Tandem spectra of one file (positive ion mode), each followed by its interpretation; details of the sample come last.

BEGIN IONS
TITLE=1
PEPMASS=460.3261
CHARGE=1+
79.0548 185 C6H7+
81.0705 577 C6H9+
83.0861 212 C6H11+
91.0547 188 C7H7+
93.0703 323 C7H9+
95.0860 866 C7H11+
97.1017 162 C7H13+
104.1074 999
105.0701 267 C8H9+
107.0859 745 C8H11+
109.0652 237 C7H9O+
109.1015 577 C8H13+
111.1173 160 C8H15+
119.0857 238 C9H11+
121.1014 411
123.0807 172 C8H11O+
123.1169 276 C9H15+
131.0857 220
133.1012 261
135.0803 175
135.1169 282 C10H15+
137.0961 232 C9H13O+
137.1325 292 C10H17+
145.1013 200
147.1166 208 C11H15+
149.0961 520 C10H13O+
149.1325 250 C11H17+
151.1483 167 C11H19+
159.1168 182 C12H15+
161.1328 168 C12H17+
163.1118 199 C11H15O+
163.1482 161 C12H19+
181.1223 231 C11H17O2+
191.1428 201 C13H19O+
293.2466 207
313.2743 227 C19H37O3+
END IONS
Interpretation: Ion formula C24H46NO7+; adduct and structure open. RT 645 s.

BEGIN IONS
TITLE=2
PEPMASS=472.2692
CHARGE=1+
91.0548 999 C7H7+
111.1172 489 C8H15+
127.1120 36
149.0233 25
199.1693 171 C12H23O2+
257.0808 29
END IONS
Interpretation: Ion formula C27H38NO6+; adduct and structure open. RT 657 s.

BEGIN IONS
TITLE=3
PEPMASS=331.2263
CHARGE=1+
79.0549 283 C6H7+
81.0705 361 C6H9+
91.0548 261 C7H7+
93.0703 332 C7H9+
95.0861 345 C7H11+
97.0651 168 C6H9O+
101.0602 353 C5H9O2+
105.0702 312 C8H9+
107.0860 279 C8H11+
109.0651 218 C7H9O+
109.1015 286 C8H13+
117.0701 246 C9H9+
119.0858 332 C9H11+
121.1013 300
123.0805 254 C8H11O+
129.0550 207 C6H9O3+
131.0856 337
133.1012 337
135.0805 244
143.0855 225 C11H11+
145.1012 254
149.0961 231 C10H13O+
157.1014 211 C12H13+
159.0806 273 C11H11O+
159.1167 231 C12H15+
161.0960 188 C11H13O+
169.1014 196 C13H13+
175.1122 183 C12H15O+
183.1169 220 C14H15+
191.1432 215 C13H19O+
215.1430 415 C15H19O+
253.1952 188 C19H25+ loss of C2H6O3
271.2062 381 C19H27O+ loss of C2H4O2
281.1897 245 C20H25O+ loss of CH6O2
299.2001 999 C20H27O2+ loss of CH4O
331.2271 868 C21H31O3+ (precursor)
END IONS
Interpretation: Ion formula C21H31O3+; adduct and structure open. RT 651 s.

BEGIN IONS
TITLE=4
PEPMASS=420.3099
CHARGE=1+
81.0705 78 C6H9+
93.0704 90 C7H9+
95.0860 137 C7H11+
97.1016 68 C7H13+
107.0859 209 C8H11+
109.1016 94 C8H13+
113.0599 83 C6H9O2+
119.0858 63 C9H11+
121.1014 214
123.0806 92 C8H11O+
123.1169 66 C9H15+
125.0962 64 C8H13O+
133.1013 89
135.1169 90 C10H15+
137.0962 104 C9H13O+
137.1325 115 C10H17+
147.1169 90 C11H15+
149.0962 118 C10H13O+
149.1322 76 C11H17+
151.0754 162 C9H11O2+
151.1115 73 C10H15O+
153.0910 113 C9H13O2+
163.1116 58 C11H15O+
163.1481 201 C12H19+
165.1274 398 C11H17O+
171.1167 64 C13H15+
177.1275 82 C12H17O+
189.1271 99 C13H17O+
193.1225 68 C12H17O2+
219.1380 67 C14H19O2+
223.1690 199 C14H23O2+
227.1796 60 C17H23+
245.1897 120 C17H25O+
263.2005 999 C17H27O2+
385.2740 150 C25H37O3+ loss of H2O + NH3
403.2844 725 C25H39O4+ loss of NH3
END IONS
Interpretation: Ion formula C25H42NO4+; adduct and structure open. RT 651 s.

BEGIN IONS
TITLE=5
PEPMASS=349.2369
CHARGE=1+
79.0548 43 C6H7+
81.0705 74 C6H9+
93.0706 82 C7H9+
95.0859 77 C7H11+
97.0653 52 C6H9O+
105.0703 39
107.0858 98 C8H11+
109.0651 45 C7H9O+
109.1016 96 C8H13+
111.0803 46 C7H11O+
119.0859 65 C9H11+
121.1016 73
123.0806 545 C8H11O+
123.1169 41 C9H15+
131.0857 38
133.1012 64
135.1169 178 C10H15+
137.0962 61 C9H13O+
145.1015 59
147.1164 46 C11H15+
149.0962 103 C10H13O+
153.1275 119 C10H17O+
159.1173 44 C12H15+
163.0754 232 C10H11O2+
163.1118 121 C11H15O+
165.0912 44 C10H13O2+
175.1118 93 C12H15O+
191.1061 54 C12H15O2+
231.1587 147 C12H23O4+
233.1544 46 C15H21O2+
261.1850 999 C17H25O2+ loss of C4H8O2
289.2163 70 C19H29O2+ loss of C2H4O2
317.2111 414 C20H29O3+ loss of CH4O
331.2267 59 C21H31O3+ loss of H2O
331.2635 107
349.2365 174 C21H33O4+ (precursor)
END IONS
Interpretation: Ion formula C21H33O4+; adduct and structure open. RT 656 s.

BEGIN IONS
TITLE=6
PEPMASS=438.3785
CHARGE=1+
81.0706 58 C6H9+
83.0862 41 C6H11+
85.1019 182 C6H13+
89.0603 999
93.0705 56 C7H9+
95.0862 72 C7H11+
97.1018 58 C7H13+
107.0860 28
109.0654 79 C7H9O+
109.1016 71 C8H13+
111.1171 35
113.0600 35
113.1327 31
117.0550 66 C5H9O3+
117.0916 63 C6H13O2+
119.0859 45 C9H11+
121.1012 32
131.0857 41
133.0860 686
137.1330 28
145.1015 43
147.1170 41 C11H15+
149.0966 31
151.0970 53 C6H15O4+
151.1119 44 C10H15O+
159.1170 41 C12H15+
177.1125 120
177.1266 32
179.1431 35
195.1227 31
227.2010 31
239.1490 484 C10H23O6+
271.2644 28
293.2116 90
403.2865 44
421.3530 201 C23H49O6+ loss of NH3
END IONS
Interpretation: Likely formula C23H48O6 ([M+NH4]+, ion C23H52NO6+). Likely class: Organooxygen compounds. RT 658 s.
Structure candidates for C23H48O6 [M+NH4]+, most likely first: 2-[2-[2-[2-(2-tridecoxyethoxy)ethoxy]ethoxy]ethoxy]ethanol, CCCCCCCCCCCCCOCCOCCOCCOCCOCCO (30%) | something else (70%)

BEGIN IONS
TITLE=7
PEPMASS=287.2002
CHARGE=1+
81.0705 36 C6H9+
91.0546 20 C7H7+
93.0703 41 C7H9+
95.0496 45 C6H7O+
95.0860 103 C7H11+
105.0702 28 C8H9+
107.0859 59 C8H11+
109.0651 28 C7H9O+
109.1015 25 C8H13+
119.0858 37 C9H11+
121.0650 22 C8H9O+
121.1014 57
123.0806 148 C8H11O+
131.0855 26
133.1011 24
135.0805 90
135.1168 94 C10H15+
143.0856 22 C11H11+
145.1011 64
147.1167 23 C11H15+
149.0960 25 C10H13O+
157.1012 48 C12H13+
159.1170 32 C12H15+
163.1116 81 C11H15O+
171.1166 44 C13H15+
173.1326 28 C13H17+
181.1222 103 C11H17O2+
185.1328 24 C14H17+
191.1429 412 C13H19O+ loss of C6H8O
199.1120 26 C14H15O+ loss of C5H12O
205.1588 43 C14H21O+ loss of C5H6O
213.1635 33 C16H21+ loss of C3H6O2
217.1226 28 C14H17O2+ loss of C5H10
227.1790 28 C17H23+ loss of C2H4O2
269.1900 25 C19H25O+ loss of H2O
287.2003 999 C19H27O2+ (precursor)
END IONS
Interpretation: Ion formula C19H27O2+; adduct and structure open. RT 650 s.

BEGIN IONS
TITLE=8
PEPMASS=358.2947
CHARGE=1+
81.0705 47 C6H9+
83.0861 42 C6H11+
90.0555 999 C3H8NO2+
93.0703 26 C7H9+
95.0860 58 C7H11+
97.0653 30 C6H9O+
97.1017 37 C7H13+
107.0859 28 C8H11+
109.1015 25 C8H13+
121.1014 53
135.1170 45 C10H15+
233.2269 26 C17H29+
251.2361 25
280.2635 35 C18H34NO+ loss of C2H6O3
340.2844 180 C20H38NO3+ loss of H2O
358.2934 24 C20H40NO4+ (precursor)
END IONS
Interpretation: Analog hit: 2-(3-hydroxyheptadecanamido)acetic acid | CCCCCCCCCCCCCCC(O)CC(=O)NCC(=O)O | [M+H]+ | delta +14.0157 | +CH2. That gives C20H39NO4 ([M+H]+). Likely change: one more CH2 (methylated form or homolog). The formula is firmer than the structure. RT 657 s.

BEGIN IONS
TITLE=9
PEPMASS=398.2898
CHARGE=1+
81.0705 39
85.1018 132 C6H13+
93.0705 25
95.0861 37
105.0705 38
107.0862 27
109.0653 28
109.1015 35
117.0549 999 C5H9O3+
119.0858 26
121.0649 78 C8H9O+
121.1017 33
123.0809 30
123.1168 22
131.0860 22
133.0650 72 C9H9O+
133.1014 22
135.0805 46
135.1170 26
149.0600 31
149.0961 141 C10H13O+
165.0913 22
177.0912 112 C11H13O2+
255.1226 344 C13H19O5+
261.1851 52
317.2110 25
349.2370 40
357.2411 36
366.2449 21
END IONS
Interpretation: Likely formula C22H36O5 ([M+NH4]+, ion C22H40NO5+). RT 656 s.

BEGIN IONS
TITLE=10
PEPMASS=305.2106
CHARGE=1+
79.0548 243 C6H7+
81.0705 450 C6H9+
83.0497 257 C5H7O+
91.0547 330 C7H7+
93.0704 438 C7H9+
95.0860 425 C7H11+
105.0703 372 C8H9+
107.0859 378 C8H11+
109.1015 299 C8H13+
111.0444 390 C6H7O2+
117.0702 305 C9H9+
119.0858 475 C9H11+
121.1014 339
123.0806 222 C8H11O+
129.0549 291 C6H9O3+
129.0697 243 C10H9+
131.0856 340
133.1014 319
135.0804 234
135.1171 201 C10H15+
143.0856 342 C11H11+
145.1012 327
147.1167 270 C11H15+
157.1012 388 C12H13+
159.1169 303 C12H15+
161.0964 189 C11H13O+
171.1170 297 C13H15+
173.1325 192 C13H17+
185.1324 194 C14H17+
213.1633 210 C16H21+ loss of C3H8O3
227.1792 338 C17H23+ loss of C2H6O3
245.1902 346 C17H25O+ loss of C2H4O2
255.1741 216 C18H23O+ loss of CH6O2
273.1852 999 C18H25O2+ loss of CH4O
287.2010 229 C19H27O2+ loss of H2O
305.2108 586 C19H29O3+ (precursor)
END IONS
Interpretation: Ion formula C19H29O3+; adduct and structure open. RT 644 s.

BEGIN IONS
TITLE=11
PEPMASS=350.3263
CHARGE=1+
85.1018 166 C6H13+
89.0603 876
95.0860 23
107.0707 41 C4H11O3+
107.0857 26
117.0548 173 C5H9O3+
123.0808 35
133.0860 185
133.1013 24
151.0965 999 C6H15O4+
179.0918 28
262.1878 42
301.2146 29
318.2127 30
333.3002 121 C19H41O4+ loss of NH3
END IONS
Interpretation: Likely formula C19H40O4 ([M+NH4]+, ion C19H44NO4+). Likely class: Organooxygen compounds. RT 659 s.
Structure candidates for C19H40O4 [M+NH4]+, most likely first: 2-[2-(2-tridecoxyethoxy)ethoxy]ethanol, CCCCCCCCCCCCCOCCOCCOCCO (48%) | something else (52%)

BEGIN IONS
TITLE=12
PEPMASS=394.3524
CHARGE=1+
81.0706 53 C6H9+
83.0861 23
85.1018 236 C6H13+
89.0603 999
93.0703 44 C7H9+
95.0862 47 C7H11+
97.1018 25
99.0810 40
105.0704 42 C8H9+
107.0709 60 C4H11O3+
107.0862 53 C8H11+
109.0654 28
109.1018 53 C8H13+
111.1173 32
117.0548 132 C5H9O3+
119.0852 33
121.1015 35
123.1172 24
131.0861 22
133.0861 509
135.0813 21
147.1170 33
151.0966 102 C6H15O4+
157.1013 26
177.1123 107
183.1178 24
189.1274 21
195.1228 926 C8H19O5+
214.1301 25
227.2011 21
238.1311 30
264.1470 30
266.1613 21
345.2411 29
376.2725 46
377.3255 290 C21H45O5+ loss of NH3
END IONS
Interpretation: Likely formula C21H44O5 ([M+NH4]+, ion C21H48NO5+). Likely class: Organooxygen compounds. RT 658 s.
Structure candidates for C21H44O5 [M+NH4]+, most likely first: 2-[2-[2-(2-tridecoxyethoxy)ethoxy]ethoxy]ethanol, CCCCCCCCCCCCCOCCOCCOCCOCCO (13%) | 2-[2-[2-(2-tridecan-7-yloxyethoxy)ethoxy]ethoxy]ethanol, CCCCCCC(CCCCCC)OCCOCCOCCOCCO (6%) | CCCCCCCCCCCC(C)OCCOCCOCCOCCO (in silico) (4%) | something else (77%)

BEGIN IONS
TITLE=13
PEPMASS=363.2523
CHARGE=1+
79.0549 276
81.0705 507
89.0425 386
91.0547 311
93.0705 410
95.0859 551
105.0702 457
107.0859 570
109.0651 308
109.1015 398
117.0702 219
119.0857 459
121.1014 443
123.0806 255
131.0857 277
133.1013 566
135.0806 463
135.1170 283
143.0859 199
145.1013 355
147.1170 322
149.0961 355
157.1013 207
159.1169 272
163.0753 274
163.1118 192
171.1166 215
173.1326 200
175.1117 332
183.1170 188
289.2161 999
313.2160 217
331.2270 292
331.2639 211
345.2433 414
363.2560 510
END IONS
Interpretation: Not annotated. RT 644 s.

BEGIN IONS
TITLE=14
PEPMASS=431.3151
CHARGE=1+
79.0548 129 C6H7+
81.0705 261 C6H9+
91.0547 138 C7H7+
93.0704 284 C7H9+
95.0860 349 C7H11+
99.0809 150 C6H11O+
105.0703 457 C8H9+
107.0858 423 C8H11+
109.0650 233 C7H9O+
109.1015 284 C8H13+
119.0858 322 C9H11+
121.0649 123 C8H9O+
121.1013 219
123.0806 999 C8H11O+
123.1169 158 C9H15+
127.0755 336 C7H11O2+
127.1118 192 C8H15O+
131.0859 132
133.1013 316
135.1169 726 C10H15+
137.0961 126 C9H13O+
145.1012 193
147.1169 177 C11H15+
149.0961 169 C10H13O+
159.1169 172 C12H15+
163.1118 240 C11H15O+
171.1165 118 C13H15+
173.1326 147 C13H17+
175.1121 178 C12H15O+
175.1482 699 C13H19+
179.1066 121 C11H15O2+
201.1275 133 C14H17O+
219.1378 414 C14H19O2+
247.1694 148 C16H23O2+
273.1845 139 C18H25O2+
291.1952 184 C18H27O3+
END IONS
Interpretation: Ion formula C27H43O4+; adduct and structure open. RT 646 s.

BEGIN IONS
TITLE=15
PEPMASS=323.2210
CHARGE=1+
79.0548 49 C6H7+
81.0705 65 C6H9+
91.0547 31
93.0704 65 C7H9+
95.0860 49 C7H11+
97.1017 28
98.9846 30
99.0809 43 C6H11O+
105.0703 40 C8H9+
107.0859 73 C8H11+
109.0652 25
109.1015 57 C8H13+
119.0857 39
121.1014 39
123.0442 27
125.0962 42 C8H13O+
131.0857 29
133.1013 42
135.0804 49
143.0854 25
145.1012 31
147.1167 28
151.1118 31
157.1012 32
165.0911 141 C10H13O2+
171.1015 34
171.1168 26
175.1118 26
179.1066 34
193.1223 999 C12H17O2+
207.1380 29
221.1538 25
245.1899 44 C17H25O+ loss of C2H6O3
263.2006 35
273.1852 28
291.1955 199 C18H27O3+ loss of CH4O
END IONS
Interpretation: Likely formula C19H30O4 ([M+H]+, ion C19H31O4+). RT 641 s.

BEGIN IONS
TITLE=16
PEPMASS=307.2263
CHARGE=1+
79.0549 46 C6H7+
81.0705 95 C6H9+
93.0704 75 C7H9+
95.0860 109 C7H11+
105.0702 65 C8H9+
107.0859 154 C8H11+
109.0651 170 C7H9O+
109.1015 87 C8H13+
119.0858 90 C9H11+
121.1014 106
123.0806 53 C8H11O+
131.0855 51
133.1014 93
135.0805 56
135.1169 90 C10H15+
145.1012 68
147.1169 89 C11H15+
149.0963 92 C10H13O+
149.1324 48 C11H17+
151.1117 57 C10H15O+
159.1169 77 C12H15+
161.1324 52 C12H17+
163.1117 149 C11H15O+
165.1274 74 C11H17O+
173.1325 94 C13H17+
175.1481 56 C13H19+
177.1275 59 C12H17O+
187.1480 44 C14H19+
191.1433 46 C13H19O+
229.1949 84 C17H25+ loss of C2H6O3
247.2055 270 C17H27O+ loss of C2H4O2
251.1643 65 C15H23O3+ loss of C4H8
257.1898 79 C18H25O+ loss of CH6O2
275.2004 999 C18H27O2+ loss of CH4O
289.2171 67 C19H29O2+ loss of H2O
307.2281 355 C19H31O3+ (precursor)
END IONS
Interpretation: Likely formula C19H30O3 ([M+H]+, ion C19H31O3+). RT 642 s.

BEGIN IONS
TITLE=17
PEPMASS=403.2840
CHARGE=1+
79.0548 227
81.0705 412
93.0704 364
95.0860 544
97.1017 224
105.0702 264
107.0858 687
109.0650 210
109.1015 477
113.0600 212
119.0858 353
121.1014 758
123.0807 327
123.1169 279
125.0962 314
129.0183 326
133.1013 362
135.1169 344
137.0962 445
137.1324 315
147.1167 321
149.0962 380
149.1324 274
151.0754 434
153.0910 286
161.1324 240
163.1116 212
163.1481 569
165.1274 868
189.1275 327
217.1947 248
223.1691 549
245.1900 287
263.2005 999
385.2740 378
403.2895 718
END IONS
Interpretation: No confident match or formula. RT 648 s.

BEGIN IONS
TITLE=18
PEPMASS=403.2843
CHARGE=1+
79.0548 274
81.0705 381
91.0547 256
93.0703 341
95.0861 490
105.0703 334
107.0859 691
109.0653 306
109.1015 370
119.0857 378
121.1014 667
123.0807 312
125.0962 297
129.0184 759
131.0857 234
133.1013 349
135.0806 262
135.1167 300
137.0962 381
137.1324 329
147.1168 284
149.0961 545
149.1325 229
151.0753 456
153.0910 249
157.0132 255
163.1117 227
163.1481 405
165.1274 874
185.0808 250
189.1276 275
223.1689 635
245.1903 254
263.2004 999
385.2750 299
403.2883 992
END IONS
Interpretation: No confident match or formula. RT 642 s.

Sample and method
Source given for the study: environmental samples
Mass spectrometer: Q Exactive
Extract: PPL solid-phase extraction
Method: positive mode
Material: seawater dissolved organic matter
Data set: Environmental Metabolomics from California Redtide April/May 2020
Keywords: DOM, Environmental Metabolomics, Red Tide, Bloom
